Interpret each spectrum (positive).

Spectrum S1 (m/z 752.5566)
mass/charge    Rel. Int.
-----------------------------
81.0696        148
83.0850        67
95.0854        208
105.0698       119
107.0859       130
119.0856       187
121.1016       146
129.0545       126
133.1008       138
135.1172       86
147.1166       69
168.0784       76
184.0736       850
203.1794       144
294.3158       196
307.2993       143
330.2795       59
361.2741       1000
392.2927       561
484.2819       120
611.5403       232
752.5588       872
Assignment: The ion is C43H79NO7P+. Class: Glycerophospholipids. Retention time: 23.8 min.
Fragment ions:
- 752.5588 = C43H79NO7P+ (precursor)
- 611.5403 = C41H71O3+ (loss of C2H8NO4P)
- 484.2819 = C25H43NO6P+
- 392.2927 = C20H43NO4P+
- 361.2741 = C23H37O3+
- 330.2795 = C22H36NO+
- 307.2993 = C21H39O+
- 294.3158 = C20H40N+
- 203.1794 = C15H23+
- 168.0784 = C5H15NO3P+
- 147.1166 = C11H15+
- 135.1172 = C10H15+
- 133.1008 = C10H13+
- 129.0545 = C6H9O3+
- 121.1016 = C9H13+
- 119.0856 = C9H11+
- 107.0859 = C8H11+
- 105.0698 = C8H9+
- 95.0854 = C7H11+
- 83.0850 = C6H11+
- 81.0696 = C6H9+

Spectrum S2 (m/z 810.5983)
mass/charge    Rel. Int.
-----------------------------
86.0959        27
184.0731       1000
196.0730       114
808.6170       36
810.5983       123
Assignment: Ion C46H85NO8P+, likely [M+H]+ of C46H84NO8P; structure open. Retention time: 23.8 min.
Fragment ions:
- 810.5983 = C46H85NO8P+ (precursor)
- 196.0730 = C6H15NO4P+

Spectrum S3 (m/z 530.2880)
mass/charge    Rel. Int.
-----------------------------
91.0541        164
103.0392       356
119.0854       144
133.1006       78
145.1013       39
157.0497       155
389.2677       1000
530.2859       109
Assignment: The ion is C26H45NO8P+. Class: Glycerophospholipids. Retention time: 23.8 min.
Fragment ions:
- 530.2859 = C26H45NO8P+ (precursor)
- 389.2677 = C24H37O4+ (loss of C2H8NO4P)
- 157.0497 = C7H9O4+
- 133.1006 = C10H13+
- 119.0854 = C9H11+
- 103.0392 = C4H7O3+
- 91.0541 = C7H7+

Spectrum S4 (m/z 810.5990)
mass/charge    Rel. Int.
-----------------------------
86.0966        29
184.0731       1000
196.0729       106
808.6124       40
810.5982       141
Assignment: Ion C46H85NO8P+, likely [M+H]+ of C46H84NO8P; structure open. Class: Glycerophospholipids. Retention time: 23.9 min.
Fragment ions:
- 810.5982 = C46H85NO8P+ (precursor)
- 196.0729 = C6H15NO4P+

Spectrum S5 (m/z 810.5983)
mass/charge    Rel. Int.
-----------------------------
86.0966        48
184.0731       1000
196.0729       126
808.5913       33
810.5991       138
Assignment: Ion C46H85NO8P+, likely [M+H]+ of C46H84NO8P; structure open. Retention time: 24.0 min.
Fragment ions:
- 810.5991 = C46H85NO8P+ (precursor)
- 196.0729 = C6H15NO4P+
- 86.0966 = C5H12N+

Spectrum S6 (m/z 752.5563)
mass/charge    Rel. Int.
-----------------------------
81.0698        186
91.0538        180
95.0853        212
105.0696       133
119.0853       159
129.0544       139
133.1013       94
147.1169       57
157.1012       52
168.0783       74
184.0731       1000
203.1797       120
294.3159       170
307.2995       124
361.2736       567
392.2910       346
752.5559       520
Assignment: The ion is C43H79NO7P+. Class: Glycerophospholipids. Retention time: 24.0 min.
Fragment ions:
- 752.5559 = C43H79NO7P+ (precursor)
- 392.2910 = C20H43NO4P+
- 361.2736 = C23H37O3+
- 307.2995 = C21H39O+
- 294.3159 = C20H40N+
- 203.1797 = C15H23+
- 168.0783 = C5H15NO3P+
- 157.1012 = C12H13+
- 147.1169 = C11H15+
- 133.1013 = C10H13+
- 129.0544 = C6H9O3+
- 119.0853 = C9H11+
- 105.0696 = C8H9+
- 95.0853 = C7H11+
- 91.0538 = C7H7+
- 81.0698 = C6H9+

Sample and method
Source: Orbicella faveolata
Acquired on: impact II
Preparation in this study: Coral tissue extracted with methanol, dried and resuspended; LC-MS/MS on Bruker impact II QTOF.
Material: coral tissue extract
Setting: ECA
Health: healthy (SCTLD absent)
Time: Fall
Treatment: amoxicillin and epoxy
Study: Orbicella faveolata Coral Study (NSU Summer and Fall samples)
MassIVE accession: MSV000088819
